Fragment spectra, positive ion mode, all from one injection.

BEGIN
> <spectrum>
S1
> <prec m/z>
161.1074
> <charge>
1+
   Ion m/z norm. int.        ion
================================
    72.081        100  C4H10N+
    84.081         36  C5H10N+
   144.102         18
   132.081         16  C9H10N+
   120.081          9  C8H10N+
   161.108          6 C10H13N2+ precursor
   130.087          2
END
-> The ion is C10H13N2+. Confidence 0.95. Observed at 12.8 min.

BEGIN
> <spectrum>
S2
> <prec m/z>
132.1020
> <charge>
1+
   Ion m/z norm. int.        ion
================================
    70.065        100   C4H8N+
    87.100         65
   116.071         42 C5H10NO2+
    86.096         12  C5H12N+
   115.096          7
   115.086          5
    88.022          5
    92.089          4
    74.024          3
    72.081          2
    69.070          2
    86.079          2
END
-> C6H14NO2+; most likely C6H13NO2 as [M+H]+. No structure assigned. Class: Carboxylic acids and derivatives. Confidence 0.99. Observed at 13.0 min.
Ranked candidates for C6H13NO2 [M+H]+: Leucine, CC(C)CC(N)C(=O)O 38%; Isoleucine, CCC(C)C(N)C(=O)O 5%; something else 57%

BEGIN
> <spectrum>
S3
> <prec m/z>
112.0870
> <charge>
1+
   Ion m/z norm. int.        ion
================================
   112.087        100 C5H10N3+ precursor
    70.065         69   C4H8N+
    95.060         22  C5H7N2+
    96.044         18
    83.086         12
    68.050          6   C4H6N+
    55.055          5    C4H7+
    78.034          2
    85.076          2
END
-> C5H10N3+; most likely C5H9N3 as [M+H]+. No structure assigned. Confidence 0.97. Observed at 12.9 min.
Ranked candidates for C5H9N3 [M+H]+: 2,5-dihydropyrrole-1-carboximidamide, N=C(N)N1CC=CC1 23%; 5-imino-3,4-dihydro-2H-pyridin-6-amine, N=C1CCCN=C1N 13%; 6-methyl-4,5-dihydropyrimidin-2-amine, CC1=NC(N)=NCC1 7%; something else 57%

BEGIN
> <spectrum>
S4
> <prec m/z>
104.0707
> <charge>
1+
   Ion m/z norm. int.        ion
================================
    58.065        100   C3H8N+
    86.060         38  C4H8NO+
    87.044         38  C4H7O2+
    60.081         27  C3H10N+
   104.071         27 C4H10NO2+ precursor
    56.050         17   C3H6N+
    87.063         16
    69.033         12   C4H5O+
    57.034          5   C3H5O+
    62.060          5  C2H8NO+
    62.982          4
    74.060          4  C3H8NO+
    68.049          4   C4H6N+
    87.082          4
END
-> The ion is C4H10NO2+. Confidence 1.00. Observed at 13.0 min.

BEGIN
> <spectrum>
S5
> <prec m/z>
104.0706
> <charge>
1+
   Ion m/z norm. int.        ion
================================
    58.065        100   C3H8N+
    87.044         36  C4H7O2+
    86.060         33  C4H8NO+
    60.081         27  C3H10N+
   104.071         26 C4H10NO2+ precursor
    56.050         18   C3H6N+
    87.063         17
    69.034         11   C4H5O+
    62.982          7
    74.060          5  C3H8NO+
    61.011          5
    68.050          5   C4H6N+
    62.060          5  C2H8NO+
    94.075          3
END
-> C4H10NO2+; most likely C4H9NO2 as [M+H]+. No structure assigned. Confidence 0.90. Observed at 12.7 min.

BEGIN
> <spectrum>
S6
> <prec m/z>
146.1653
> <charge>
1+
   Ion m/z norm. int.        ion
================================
    72.081        100  C4H10N+
   112.112         27
   129.139         13 C7H17N2+
   146.165          8 C7H20N3+ precursor
    58.065          7   C3H8N+
    75.092          5 C3H11N2+
    84.081          4
END
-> spermidine, C7H19N3, [M+H]+, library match (level 2). SMILES NCCCCNCCCN. Class: Organic nitrogen compounds / Organonitrogen compounds. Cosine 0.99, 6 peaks. Observed at 13.1 min.

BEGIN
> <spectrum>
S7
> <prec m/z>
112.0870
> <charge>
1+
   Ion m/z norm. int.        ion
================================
    70.065        100   C4H8N+
   112.087         86 C5H10N3+ precursor
    95.060         23  C5H7N2+
    96.044         15
    83.086         11
    68.050          5   C4H6N+
    55.055          4    C4H7+
END
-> C5H10N3+; most likely C5H9N3 as [M+H]+. No structure assigned. Confidence 0.97. Observed at 12.7 min.
Ranked candidates for C5H9N3 [M+H]+: 2,5-dihydropyrrole-1-carboximidamide, N=C(N)N1CC=CC1 23%; 5-imino-3,4-dihydro-2H-pyridin-6-amine, N=C1CCCN=C1N 13%; 6-methyl-4,5-dihydropyrimidin-2-amine, CC1=NC(N)=NCC1 7%; something else 57%

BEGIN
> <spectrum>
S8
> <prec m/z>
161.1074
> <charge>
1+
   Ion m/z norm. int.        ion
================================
    72.081        100  C4H10N+
    84.081         36  C5H10N+
   144.102         21
   132.081          5  C9H10N+
   120.081          3
   161.108          2 C10H13N2+ precursor
END
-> C10H13N2+; most likely C10H12N2 as [M+H]+. No structure assigned. Confidence 0.72. Observed at 12.6 min.
Ranked candidates for C10H12N2 [M+H]+: CNCc1c[nH]c2ccccc12 13%; something else 87%

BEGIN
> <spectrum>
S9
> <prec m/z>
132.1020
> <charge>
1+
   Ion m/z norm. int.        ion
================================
    70.065        100   C4H8N+
   116.071         44 C5H10NO2+
    87.100         35
    86.096          6  C5H12N+
   115.087          5
   115.096          3
    88.022          2
END
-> C6H14NO2+; most likely C6H13NO2 as [M+H]+. No structure assigned. Class: Carboxylic acids and derivatives. Confidence 0.99. Observed at 12.7 min.
Ranked candidates for C6H13NO2 [M+H]+: Leucine, CC(C)CC(N)C(=O)O 38%; Isoleucine, CCC(C)C(N)C(=O)O 5%; something else 57%

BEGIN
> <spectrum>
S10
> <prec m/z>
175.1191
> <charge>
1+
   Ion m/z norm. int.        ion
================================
    70.065        100   C4H8N+
   116.071         52 C5H10NO2+
    60.056         50
   175.119         25 C6H15N4O2+ precursor
   130.097         21 C5H12N3O+
   158.093         10 C6H12N3O2+
   112.087          7 C5H10N3+
    72.081          4  C4H10N+
   114.103          3
END
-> [M+H]+, C6H14N4O2, N=C(N)NCCCC(N)C(=O)O, Arginine [level 2]. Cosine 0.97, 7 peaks. Observed at 12.8 min.

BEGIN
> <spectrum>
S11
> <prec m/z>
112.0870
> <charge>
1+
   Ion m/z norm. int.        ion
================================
    70.065        100   C4H8N+
   112.087         51 C5H10N3+ precursor
    95.060         13  C5H7N2+
    96.044         11
    83.086          6
    55.055          3
    68.050          2
END
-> C5H10N3+; most likely C5H9N3 as [M+H]+. No structure assigned. Confidence 0.96. Observed at 12.5 min.
Ranked candidates for C5H9N3 [M+H]+: 2,5-dihydropyrrole-1-carboximidamide, N=C(N)N1CC=CC1 23%; 5-imino-3,4-dihydro-2H-pyridin-6-amine, N=C1CCCN=C1N 13%; 6-methyl-4,5-dihydropyrimidin-2-amine, CC1=NC(N)=NCC1 7%; something else 57%

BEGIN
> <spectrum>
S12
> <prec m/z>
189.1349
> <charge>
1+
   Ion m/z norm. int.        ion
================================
    84.081        100  C5H10N+
   130.086         59 C6H12NO2+
    60.081         26  C3H10N+
   144.113          4 C6H14N3O+
   144.138          4
END
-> The ion is C7H17N4O2+. Class: Carboxylic acids and derivatives. Confidence 1.00. Observed at 12.6 min.

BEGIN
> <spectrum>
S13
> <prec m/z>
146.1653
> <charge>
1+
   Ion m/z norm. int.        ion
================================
    72.081        100  C4H10N+
   112.112         31
   129.139         14 C7H17N2+
   146.165          8 C7H20N3+ precursor
    84.081          7
    58.065          5   C3H8N+
    75.092          4 C3H11N2+
END
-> [M+H]+ of spermidine (C7H19N3); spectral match. NCCCCNCCCN. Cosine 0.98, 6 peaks. Observed at 12.9 min.

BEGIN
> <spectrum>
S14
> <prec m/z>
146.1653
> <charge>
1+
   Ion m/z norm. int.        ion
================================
    72.081        100  C4H10N+
   112.112         28
   129.139         12 C7H17N2+
    84.081          8
    75.092          8 C3H11N2+
   146.165          7 C7H20N3+ precursor
    58.065          6   C3H8N+
END
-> Neutral formula C7H19N3 ([M+H]+); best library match spermidine, SMILES NCCCCNCCCN. Class: Organonitrogen compounds. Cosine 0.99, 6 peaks. Observed at 12.7 min.

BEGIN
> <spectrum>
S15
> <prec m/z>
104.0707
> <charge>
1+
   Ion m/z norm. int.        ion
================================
    58.065        100   C3H8N+
    86.060         37  C4H8NO+
    87.044         33  C4H7O2+
   104.071         27 C4H10NO2+ precursor
    60.081         22  C3H10N+
    56.050         19   C3H6N+
    87.063         17
    69.034         11   C4H5O+
    74.060          7  C3H8NO+
    61.011          5
    62.060          4  C2H8NO+
    57.034          4   C3H5O+
    58.029          4
END
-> The ion is C4H10NO2+. Confidence 1.00. Observed at 12.9 min.

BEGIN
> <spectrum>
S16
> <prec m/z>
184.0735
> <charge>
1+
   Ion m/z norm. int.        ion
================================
    86.096        100  C5H12N+
   184.073         87 C5H15NO4P+ precursor
   125.000         80 C2H6O4P+
    60.081         19  C3H10N+
    95.085         14
   102.055         10
    93.070          9
   121.101          9
    70.065          5   C4H8N+
    83.085          5
    56.050          5   C3H6N+
    84.081          5  C5H10N+
   102.091          5 C5H12NO+
    98.984          5   H4O4P+
END
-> The ion is C5H15NO4P+. Class: Organonitrogen compounds. Confidence 1.00. Observed at 13.0 min.

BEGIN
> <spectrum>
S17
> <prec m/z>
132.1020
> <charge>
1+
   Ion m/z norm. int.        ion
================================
    70.065        100   C4H8N+
   116.071         43 C5H10NO2+
    87.100         43
    86.096          8  C5H12N+
   115.087          6
   115.096          5
    86.078          3
    72.081          3
    88.022          3
END
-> C6H14NO2+; most likely C6H13NO2 as [M+H]+. No structure assigned. Class: Carboxylic acids and derivatives. Confidence 0.99. Observed at 12.8 min.
Ranked candidates for C6H13NO2 [M+H]+: Leucine, CC(C)CC(N)C(=O)O 38%; Isoleucine, CCC(C)C(N)C(=O)O 5%; something else 57%

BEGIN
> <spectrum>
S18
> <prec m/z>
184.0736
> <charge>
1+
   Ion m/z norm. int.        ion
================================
    86.096        100  C5H12N+
   184.074         70 C5H15NO4P+ precursor
   125.000         69 C2H6O4P+
    60.081         15  C3H10N+
    95.086          9
    93.070          5
   121.101          5
   104.107          4 C5H14NO+
   102.055          4
    83.085          3
    98.985          3
    70.065          3
   102.091          3
    71.073          3
END
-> The ion is C5H15NO4P+. Class: Organonitrogen compounds. Confidence 1.00. Observed at 12.7 min.

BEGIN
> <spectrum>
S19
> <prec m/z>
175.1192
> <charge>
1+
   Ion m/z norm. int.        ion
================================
    70.065        100   C4H8N+
   116.071         48 C5H10NO2+
    60.056         47
   130.098         22 C5H12N3O+
   175.119         20 C6H15N4O2+ precursor
    84.081         19
   158.093         12 C6H12N3O2+
   130.087         11
    72.081          5  C4H10N+
   112.087          4 C5H10N3+
    89.981          3
END
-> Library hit: Arginine; C6H14N4O2; [M+H]+; N=C(N)NCCCC(N)C(=O)O. (Carboxylic acids and derivatives). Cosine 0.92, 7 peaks. Observed at 13.0 min.

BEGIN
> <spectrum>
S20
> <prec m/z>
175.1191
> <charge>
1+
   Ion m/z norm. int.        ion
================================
    70.065        100   C4H8N+
   116.071         46 C5H10NO2+
    60.056         45
   175.119         23 C6H15N4O2+ precursor
   130.098         20 C5H12N3O+
   158.092          9 C6H12N3O2+
   112.087          8 C5H10N3+
    72.081          5  C4H10N+
   156.003          2
END
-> Arginine, C6H14N4O2, [M+H]+, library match (level 2). SMILES N(CCCC(N)C(=O)O)C(=N)N. (Organic acids and derivatives / Carboxylic acids and derivatives). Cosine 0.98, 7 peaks. Observed at 12.6 min.

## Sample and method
Organism or sample type: Mus musculus
Mass spectrometer: Q Exactive
Method: Q Exactive; 13C6-glucose labelling
Material: bone marrow-derived macrophages
Title: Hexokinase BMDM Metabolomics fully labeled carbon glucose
